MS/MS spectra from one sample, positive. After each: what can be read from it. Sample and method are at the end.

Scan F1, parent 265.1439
top, above 50% of base peak: 265.1423 [C15H21O4+ (precursor)]. high, 15-50%: 107.0495 [C7H7O+], 135.0440 [C8H7O2+], 167.0703 [C9H11O3+ (C6H10O lost)], 187.1116 [C13H15O+ (C2H6O3 lost)], 191.1065 [C12H15O2+ (C3H6O2 lost)], 205.1224 [C13H17O2+ (C2H4O2 lost)], 223.1330 [C13H19O3+ (C2H2O lost)], 233.1176 [C14H17O3+ (CH4O lost)], 251.1279 [C14H19O4+ (CH2 lost)]. mid, 4-15%: 81.0700 [C6H9+], 91.0545 [C7H7+], 95.0494 [C6H7O+], 95.0858 [C7H11+], 105.0702 [C8H9+], 107.0859 [C8H11+], 109.0651 [C7H9O+], 111.0443 [C6H7O2+], 121.0649 [C8H9O+], 123.0806, 125.0597 [C7H9O2+], 129.0547 [C6H9O3+], 135.0802 [C9H11O+], 137.0596 [C8H9O2+], 145.1013 [C11H13+], 149.0962 [C10H13O+], 159.1169 [C12H15+], 163.0756 [C10H11O2+], 163.1117 [C11H15O+], 173.0961 [C12H13O+ (C3H8O3 lost)], 205.0870 [C12H13O3+ (C3H8O lost)], 215.1069 [C14H15O2+ (CH6O2 lost)], 219.1383 [C14H19O2+ (CH2O2 lost)], 233.0829, 247.1323 [C15H19O3+ (H2O lost)], 247.1701.
Assignment: The ion is C15H21O4+. tR 7.4 min.

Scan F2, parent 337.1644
top, above 50% of base peak: 337.1634 [C18H25O6+ (precursor)]. mid, 4-15%: 107.0857 [C8H11+], 109.0650 [C7H9O+], 109.1016 [C8H13+], 119.0860 [C9H11+], 121.1016 [C9H13+], 123.0807, 133.1008 [C10H13+], 161.0964 [C11H13O+], 171.1170 [C13H15+], 175.0757 [C11H11O2+], 179.1071 [C11H15O2+], 185.0961 [C13H13O+], 189.0911 [C12H13O2+], 199.1121 [C14H15O+], 203.1063 [C13H15O2+], 213.1273 [C15H17O+], 217.0871 [C13H13O3+], 217.1226 [C14H17O2+], 227.1070 [C15H15O2+], 231.1019 [C14H15O3+], 231.1386 [C15H19O2+], 241.1226 [C16H17O2+ (C2H8O4 lost)], 245.1173 [C15H17O3+ (C3H8O3 lost)], 259.1338 [C16H19O3+ (C2H6O3 lost)], 263.1271 [C15H19O4+ (C3H6O2 lost)], 273.1122 [C16H17O4+ (C2H8O2 lost)], 277.1444 [C16H21O4+ (C2H4O2 lost)], 287.1284 [C17H19O4+ (CH6O2 lost)], 287.1645, 291.1603 [C17H23O4+ (CH2O2 lost)], 305.1391 [C17H21O5+ (CH4O lost)], 305.1754, 319.1547 [C18H23O5+ (H2O lost)], 319.1916, 323.0341.
Assignment: The ion is C18H25O6+. tR 7.4 min.

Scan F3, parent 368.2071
top, above 50% of base peak: 273.1484 [C17H21O3+ (C2H9NO3 lost)], 319.1544 [C18H23O5+ (CH7NO lost)], 333.1701 [C19H25O5+ (H2O + NH3 lost)], 351.1805 [C19H27O6+ (NH3 lost)]. high, 15-50%: 101.0599 [C5H9O2+], 157.1219 [C9H17O2+], 171.1168 [C13H15+], 177.0910 [C11H13O2+], 185.1324 [C14H17+], 217.1223 [C14H17O2+], 227.1429 [C16H19O+], 231.1025, 231.1378 [C15H19O2+], 245.1536 [C16H21O2+], 255.1386 [C17H19O2+], 259.1342 [C16H19O3+], 259.1689 [C17H23O2+], 287.1640 [C18H23O3+ (CH7NO3 lost)], 291.1233 [C16H19O5+ (C3H11NO lost)], 291.1591 [C17H23O4+ (C2H7NO2 lost)], 301.1434 [C18H21O4+ (CH9NO2 lost)], 305.1748 [C18H25O4+ (CH5NO2 lost)], 315.1591 [C19H23O4+ (2 H2O + NH3 lost)], 319.1179, 333.2063, 351.1430, 368.2068 [C19H30NO6+ (precursor)]. mid, 4-15%: 85.0650 [C5H9O+], 95.0858 [C7H11+], 109.0653 [C7H9O+], 173.0951, 199.1480 [C15H19+], 213.1281, 245.1172, 336.1469, 337.1642 [C18H25O6+ (CH5N lost)].
Assignment: C19H30NO6+; most likely C19H26O6 as [M+NH4]+. No structure assigned. tR 7.5 min.

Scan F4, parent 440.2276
top, above 50% of base peak: 313.1435 [C19H21O4+], 345.1700 [C20H25O5+ (C2H9NO3 lost)], 373.1643 [C21H25O6+ (CH9NO2 lost)], 391.1773 [C21H27O7+ (CH7NO lost)], 405.1886, 423.2061. high, 15-50%: 95.0861 [C7H11+], 97.0651 [C6H9O+], 109.0650 [C7H9O+], 145.1012 [C11H13+], 229.1225 [C15H17O2+], 243.1384 [C16H19O2+], 253.1220, 257.1177, 257.1533 [C17H21O2+], 267.1378, 271.1329, 285.1485, 295.1331 [C19H19O3+], 299.1288, 299.1645 [C19H23O3+], 317.1744 [C19H25O4+], 327.1602 [C20H23O4+], 331.1543 [C19H23O5+], 341.1383 [C20H21O5+ (C2H13NO3 lost)], 345.1328 [C19H21O6+ (C3H13NO2 lost)], 349.1649 [C19H25O6+ (C3H9NO2 lost)], 359.1505 [C20H23O6+ (C2H11NO2 lost)], 359.1827, 363.1480, 363.1824 [C20H27O6+ (C2H7NO2 lost)], 366.1542 [C18H24NO7+ (C4H10O lost)], 377.1579, 377.1990, 387.1792 [C22H27O6+ (2 H2O + NH3 lost)], 391.1284.
Assignment: The ion is C22H34NO8+. tR 7.5 min.

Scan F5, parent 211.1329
top, above 50% of base peak: 169.1223 [C10H17O2+ (C2H2O lost)], 193.1221 [C12H17O2+ (H2O lost)], 211.1323 [C12H19O3+ (precursor)]. high, 15-50%: 133.1012 [C10H13+ (C2H6O3 lost)], 147.1169 [C11H15+ (CH2O2 + H2O lost)], 151.1118 [C10H15O+ (C2H4O2 lost)], 165.1274 [C11H17O+ (CH2O2 lost)], 179.1065 [C11H15O2+ (CH4O lost)]. mid, 4-15%: 57.0701 [C4H9+], 67.0542 [C5H7+], 71.0491 [C4H7O+], 81.0700 [C6H9+], 83.0493 [C5H7O+], 85.0650 [C5H9O+], 91.0544 [C7H7+], 93.0703 [C7H9+], 95.0495 [C6H7O+], 95.0858 [C7H11+], 97.0652 [C6H9O+], 105.0703 [C8H9+], 107.0860 [C8H11+], 109.0651 [C7H9O+], 109.1015 [C8H13+], 113.0598 [C6H9O2+ (C6H10O lost)], 119.0858 [C9H11+ (C3H8O3 lost)], 123.0804, 123.1169 [C9H15+ (C3H4O3 lost)], 127.0756 [C7H11O2+ (C5H8O lost)], 128.9509, 137.0961 [C9H13O+ (C3H6O2 lost)], 141.0914 [C8H13O2+ (C4H6O lost)], 146.9613, 149.0963 [C10H13O+ (C2H6O2 lost)], 151.0753 [C9H11O2+ (C3H8O lost)], 175.1115 [C12H15O+ (2 H2O lost)], 183.1380 [C11H19O2+ (CO lost)].
Assignment: C12H19O3+; most likely C12H18O3 as [M+H]+. No structure assigned. tR 7.5 min.

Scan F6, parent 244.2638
top, above 50% of base peak: 244.2636 [C15H34NO+ (precursor)]. high, 15-50%: 62.0602 [C2H8NO+]. mid, 4-15%: 57.0701 [C4H9+], 71.0856 [C5H11+], 85.1013 [C6H13+]. low, below 4%: 148.1202, 149.1325, 194.1256, 209.1534, 212.1645, 226.2528.
Assignment: C15H34NO+; most likely C15H33NO as [M+H]+. No structure assigned. tR 7.5 min.
Candidates for C15H33NO [M+H]+, with the chance of each: 16% 2-(tridecan-2-ylamino)ethanol, CCCCCCCCCCCC(C)NCCO; 84% none of these

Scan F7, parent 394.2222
top, above 50% of base peak: 287.1281, 345.1699 [C20H25O5+ (CH7NO lost)]. high, 15-50%: 259.1334 [C16H19O3+], 261.1124 [C15H17O4+], 285.1489 [C18H21O3+], 303.1591 [C18H23O4+ (C3H9NO2 lost)], 327.1587 [C20H23O4+ (CH9NO2 lost)], 359.1859 [C21H27O5+ (H2O + NH3 lost)], 377.1963 [C21H29O6+ (NH3 lost)]. mid, 4-15%: 69.0336 [C4H5O+], 85.0650 [C5H9O+], 97.0651 [C6H9O+], 99.0446 [C5H7O2+], 109.0652 [C7H9O+], 123.0804, 127.0755 [C7H11O2+], 203.1274 [C10H19O4+], 219.1014 [C13H15O3+], 231.1023 [C14H15O3+], 233.1171 [C14H17O3+], 243.1379 [C16H19O2+], 257.1175, 257.1537 [C17H21O2+], 267.1385 [C18H19O2+], 271.1689 [C18H23O2+], 281.1538 [C19H21O2+], 299.1284 [C18H19O4+ (C3H13NO2 lost)], 299.1648 [C19H23O3+ (C2H9NO3 lost)], 317.1437, 317.1752 [C19H25O4+ (C2H7NO2 lost)], 331.1912 [C20H27O4+ (CH5NO2 lost)], 341.1745 [C21H25O4+ (2 H2O + NH3 lost)], 345.1343, 359.1477, 362.1614, 377.1577.
Assignment: C21H32NO6+; most likely C21H28O6 as [M+NH4]+. No structure assigned. tR 7.5 min.

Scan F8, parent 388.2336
top, above 50% of base peak: 167.0703 [C9H11O3+], 289.1434 [C17H21O4+ (C2H13NO3 lost)], 321.1698 [C18H25O5+ (CH9NO2 lost)]. high, 15-50%: 107.0494 [C7H7O+], 153.0546 [C8H9O3+], 191.1064 [C12H15O2+], 223.1326 [C13H19O3+], 247.1330, 261.1497 [C16H21O3+], 303.1591 [C18H23O4+ (CH11NO3 lost)], 339.1446, 353.1974 [C19H29O6+ (H2O + NH3 lost)]. mid, 4-15%: 95.0494 [C6H7O+], 99.0445 [C5H7O2+], 111.0442 [C6H7O2+], 111.0806 [C7H11O+], 123.0806, 135.0439 [C8H7O2+], 139.0754 [C8H11O2+], 149.0960 [C10H13O+], 169.0862 [C9H13O3+], 189.1125 [C9H17O4+], 209.1166 [C12H17O3+], 219.1021, 233.1175, 243.1386 [C16H19O2+], 247.0968, 261.1133, 271.1336 [C17H19O3+], 275.1650 [C17H23O3+], 279.1240, 307.1187, 307.1556 [C17H23O5+ (C2H11NO2 lost)], 311.1504 [C16H23O6+ (C3H11NO lost)], 321.1342, 339.1816 [C18H27O6+ (CH7NO lost)].
Assignment: C19H34NO7+; most likely C19H30O7 as [M+NH4]+. No structure assigned. tR 7.6 min.

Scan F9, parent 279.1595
top, above 50% of base peak: 247.1333 [C15H19O3+ (CH4O lost)], 279.1577 [C16H23O4+ (precursor)]. high, 15-50%: 163.0753 [C10H11O2+], 201.1273 [C14H17O+ (C2H6O3 lost)], 219.1380 [C14H19O2+ (C2H4O2 lost)], 229.1225 [C15H17O2+ (CH6O2 lost)], 261.1486 [C16H21O3+ (H2O lost)]. mid, 4-15%: 81.0701 [C6H9+], 95.0858 [C7H11+], 107.0860 [C8H11+], 109.0653 [C7H9O+], 119.0860 [C9H11+], 121.0650 [C8H9O+], 123.0804, 125.0599 [C7H9O2+], 131.0852 [C10H11+], 135.0801 [C9H11O+], 137.0960 [C9H13O+], 145.1017 [C11H13+], 159.0806 [C11H11O+], 159.1167 [C12H15+], 173.0958 [C12H13O+], 173.1325 [C13H17+], 175.1116 [C12H15O+], 177.0909 [C11H13O2+], 187.0755, 187.1115 [C13H15O+ (C3H8O3 lost)], 191.1065 [C12H15O2+ (C4H8O2 lost)], 201.0908 [C13H13O2+ (C3H10O2 lost)], 203.1064 [C13H15O2+ (C3H8O2 lost)], 205.1223 [C13H17O2+ (C3H6O2 lost)], 219.1028 [C13H15O3+ (C3H8O lost)], 233.1534 [C15H21O2+ (CH2O2 lost)], 247.0956, 261.1844, 265.1435 [C15H21O4+ (CH2 lost)].
Assignment: The ion is C16H23O4+. tR 7.6 min.

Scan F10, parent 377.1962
top, above 50% of base peak: 285.1498 [C18H21O3+ (C3H8O3 lost)], 299.1654 [C19H23O3+ (C2H6O3 lost)], 327.1606 [C20H23O4+ (CH6O2 lost)], 345.1710 [C20H25O5+ (CH4O lost)], 359.1866 [C21H27O5+ (H2O lost)], 377.1972 [C21H29O6+ (precursor)]. high, 15-50%: 93.0705 [C7H9+], 95.0862 [C7H11+], 107.0862 [C8H11+], 109.0653 [C7H9O+], 123.0811, 161.0968 [C11H13O+], 173.0968 [C12H13O+], 183.1178 [C14H15+], 187.1124 [C13H15O+], 197.1329 [C15H17+], 211.1132, 215.1073 [C14H15O2+], 225.0921, 225.1284 [C16H17O+], 229.1229 [C15H17O2+], 239.1423 [C17H19O+], 243.1393 [C16H19O2+], 253.1233, 257.1159, 257.1535 [C17H21O2+], 267.1386 [C18H19O2+], 271.1336 [C17H19O3+], 271.1690 [C18H23O2+], 281.1551 [C19H21O2+ (C2H8O4 lost)], 285.1136, 299.1288 [C18H19O4+ (C3H10O2 lost)], 303.1606 [C18H23O4+ (C3H6O2 lost)], 317.1393 [C18H21O5+ (C3H8O lost)], 317.1764 [C19H25O4+ (C2H4O2 lost)], 345.1338.
Assignment: The ion is C21H29O6+. tR 7.7 min.

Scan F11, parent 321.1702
top, above 50% of base peak: 107.0858 [C8H11+], 129.0910 [C7H13O2+], 321.1693 [C18H25O5+ (precursor)]. high, 15-50%: 69.0699 [C5H9+], 73.0649 [C4H9O+], 173.0959 [C12H13O+], 187.1128 [C13H15O+], 201.0915 [C13H13O2+], 229.1214 [C15H17O2+ (C3H8O3 lost)], 243.1379 [C16H19O2+ (C2H6O3 lost)], 261.1109, 261.1484 [C16H21O3+ (C2H4O2 lost)], 271.1332 [C17H19O3+ (CH6O2 lost)], 289.1076, 289.1438 [C17H21O4+ (CH4O lost)], 303.1593 [C18H23O4+ (H2O lost)]. mid, 4-15%: 59.0494 [C3H7O+], 97.0653 [C6H9O+], 113.0599 [C6H9O2+], 119.0857 [C9H11+], 123.0806, 145.1011 [C11H13+], 157.1010 [C12H13+], 159.1168 [C12H15+], 167.1066 [C10H15O2+], 177.0902 [C11H13O2+], 187.1320, 201.1269 [C14H17O+], 215.1075 [C14H15O2+], 215.1428 [C15H19O+], 219.1382 [C14H19O2+], 229.0854, 243.1011 [C15H15O3+ (C3H10O2 lost)], 247.1325 [C15H19O3+ (C3H6O2 lost)], 275.1638 [C17H23O3+ (CH2O2 lost)], 303.1957.
Assignment: Ion formula probably C18H25O5+. May be an in-source fragment. tR 7.7 min.

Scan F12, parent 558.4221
top, above 50% of base peak: 59.0494 [C3H7O+]. high, 15-50%: 117.0912 [C6H13O2+], 175.1328 [C9H19O3+]. mid, 4-15%: 57.0337 [C3H5O+], 233.1751 [C12H25O4+]. low, below 4%: 99.0806, 115.0755, 131.0700, 244.2637.
Assignment: [M+NH4]+ of C27H56O10: PPG (9), CC(O)COC(C)COC(C)COC(C)COC(C)COC(C)COC(C)COC(C)COC(C)CO. Likely class: Organooxygen compounds. tR 7.7 min.
Candidates for C27H56O10 [M+NH4]+, with the chance of each: 97% PPG (9), CC(O)COC(C)COC(C)COC(C)COC(C)COC(C)COC(C)COC(C)COC(C)CO; 3% none of these

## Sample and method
Listed for the study as a whole: environmental samples, Synechococcus
MS platform: Q Exactive
Study design: An interlaboratory ring trial of non-targeted LC-MS/MS for dissolved organic matter. Seawater DOM extract was mixed with different proportions of Synechococcus algal extract and compared with an algae-only sample and a process blank with standards.
Method: positive mode, Q Exactive, MS2 DDA
Material: marine DOM extract only
Dataset: DOM LCMS Interlab Ring Trial - Lab 2
Tags: Interlab DOM LCMS ring trial
